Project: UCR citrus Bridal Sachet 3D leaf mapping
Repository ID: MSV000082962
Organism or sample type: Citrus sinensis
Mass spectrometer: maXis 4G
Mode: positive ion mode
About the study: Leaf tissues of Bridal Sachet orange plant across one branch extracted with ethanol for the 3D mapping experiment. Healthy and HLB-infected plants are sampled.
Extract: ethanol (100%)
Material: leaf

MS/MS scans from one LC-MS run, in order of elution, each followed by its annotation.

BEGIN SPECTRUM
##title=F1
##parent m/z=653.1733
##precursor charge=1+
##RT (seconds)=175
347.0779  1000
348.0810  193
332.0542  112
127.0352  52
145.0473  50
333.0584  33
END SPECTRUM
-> The ion is C29H33O17+.

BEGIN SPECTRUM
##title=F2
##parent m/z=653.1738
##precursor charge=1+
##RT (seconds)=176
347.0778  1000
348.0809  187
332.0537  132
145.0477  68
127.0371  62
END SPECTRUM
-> The ion is C29H33O17+.
Fragment ions: 145.0477: C6H9O4+; 127.0371: C6H7O3+

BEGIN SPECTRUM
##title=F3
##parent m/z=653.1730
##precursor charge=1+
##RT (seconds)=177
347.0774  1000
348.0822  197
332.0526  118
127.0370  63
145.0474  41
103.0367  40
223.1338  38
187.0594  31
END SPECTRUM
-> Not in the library, but it fragments like Spinacetin 3-gentiobioside (COc1cc(-c2oc3cc(O)c(OC)c(O)c3c(=O)c2OC2OC(COC3OC(CO)C(O)C(O)C3O)C(O)C(O)C2O)ccc1O) offset by -18.0106 = -H2O. Ion formula C29H33O17+. The scaffold is a hypothesis.
Fragment ions: 145.0474: C6H9O4+; 127.0370: C6H7O3+

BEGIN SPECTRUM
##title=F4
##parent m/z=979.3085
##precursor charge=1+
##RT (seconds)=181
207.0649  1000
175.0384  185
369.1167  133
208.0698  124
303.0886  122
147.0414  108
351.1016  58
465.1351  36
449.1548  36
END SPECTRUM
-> The ion is C45H55O24+.
Fragment ions: 369.1167: C17H21O9+; 351.1016: C24H15O3+; 303.0886: C9H19O11+; 207.0649: C11H11O4+; 175.0384: C10H7O3+

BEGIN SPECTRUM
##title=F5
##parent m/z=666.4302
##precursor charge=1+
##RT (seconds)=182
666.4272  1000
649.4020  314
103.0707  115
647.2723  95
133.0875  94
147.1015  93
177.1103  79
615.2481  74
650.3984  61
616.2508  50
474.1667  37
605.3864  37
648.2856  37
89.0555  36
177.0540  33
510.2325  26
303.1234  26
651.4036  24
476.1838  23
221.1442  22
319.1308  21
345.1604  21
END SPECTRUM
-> The ion is C29H64NO15+.
Fragment ions: 666.4272: precursor; 650.3984: C28H60NO15+; 649.4020: C29H61O15+; 510.2325: C18H40NO15+; 319.1308: C21H19O3+; 303.1234: C17H19O5+; 177.1103: C8H17O4+; 177.0540: C10H9O3+; 147.1015: C7H15O3+

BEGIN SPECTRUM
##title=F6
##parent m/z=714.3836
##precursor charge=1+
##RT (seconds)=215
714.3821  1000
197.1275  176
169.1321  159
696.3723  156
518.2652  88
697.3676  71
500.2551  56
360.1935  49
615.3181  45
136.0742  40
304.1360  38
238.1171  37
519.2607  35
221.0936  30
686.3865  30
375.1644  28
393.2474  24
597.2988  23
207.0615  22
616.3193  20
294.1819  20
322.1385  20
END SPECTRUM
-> C35H52N7O9+; most likely C35H51N7O9 as [M+H]+. No structure assigned. Likely class: Carboxylic acids and derivatives.
Chance of each structure for C35H51N7O9 [M+H]+: 21% CC(C)C1NC(=O)C2CCCN2C(=O)C(C(C)C)NC(=O)C2CCCN2C(=O)C(C(C)O)NC(=O)CNC(=O)C(Cc2ccc(O)cc2)NC1=O (in silico); 79% other
Fragment ions: 714.3821: precursor; 696.3723: C35H50N7O8+; 686.3865: C34H52N7O8+; 238.1171: C11H16N3O3+; 197.1275: C10H17N2O2+; 169.1321: C9H17N2O+; 136.0742: C8H10NO+

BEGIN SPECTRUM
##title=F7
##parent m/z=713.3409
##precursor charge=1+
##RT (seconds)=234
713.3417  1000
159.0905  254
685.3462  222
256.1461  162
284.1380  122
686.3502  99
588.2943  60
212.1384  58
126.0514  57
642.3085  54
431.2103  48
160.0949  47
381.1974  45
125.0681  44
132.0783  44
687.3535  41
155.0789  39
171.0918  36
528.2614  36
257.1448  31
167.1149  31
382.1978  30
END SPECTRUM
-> C37H45N8O7+; most likely C37H44N8O7 as [M+H]+. No structure assigned.
Chance of each structure for C37H44N8O7 [M+H]+: 21% CC1NC(=O)CNC(=O)CNC(=O)C(Cc2ccccc2)NC(=O)C(Cc2c[nH]c3ccccc23)NC(=O)C2CCCN2C(=O)C2CCCN2C1=O (in silico); 79% other
Fragment ions: 713.3417: precursor; 685.3462: C36H45N8O6+; 284.1380: C16H18N3O2+; 212.1384: C10H18N3O2+; 171.0918: C11H11N2+; 167.1149: C4H15N4O3+; 159.0905: C10H11N2+

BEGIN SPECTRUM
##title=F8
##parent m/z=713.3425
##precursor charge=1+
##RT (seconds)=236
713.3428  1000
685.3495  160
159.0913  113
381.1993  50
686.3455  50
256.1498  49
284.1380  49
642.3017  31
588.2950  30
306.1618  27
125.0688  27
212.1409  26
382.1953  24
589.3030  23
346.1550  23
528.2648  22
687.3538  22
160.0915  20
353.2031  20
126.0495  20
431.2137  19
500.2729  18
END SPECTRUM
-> C37H45N8O7+; most likely C37H44N8O7 as [M+H]+. No structure assigned. Likely class: Carboxylic acids and derivatives.
Chance of each structure for C37H44N8O7 [M+H]+: 21% CC1NC(=O)CNC(=O)CNC(=O)C(Cc2ccccc2)NC(=O)C(Cc2c[nH]c3ccccc23)NC(=O)C2CCCN2C(=O)C2CCCN2C1=O (in silico); 79% other
Fragment ions: 713.3428: precursor; 685.3495: C36H45N8O6+; 642.3017: C34H40N7O6+; 306.1618: C19H20N3O+; 284.1380: C16H18N3O2+; 212.1409: C15H18N+; 159.0913: C10H11N2+
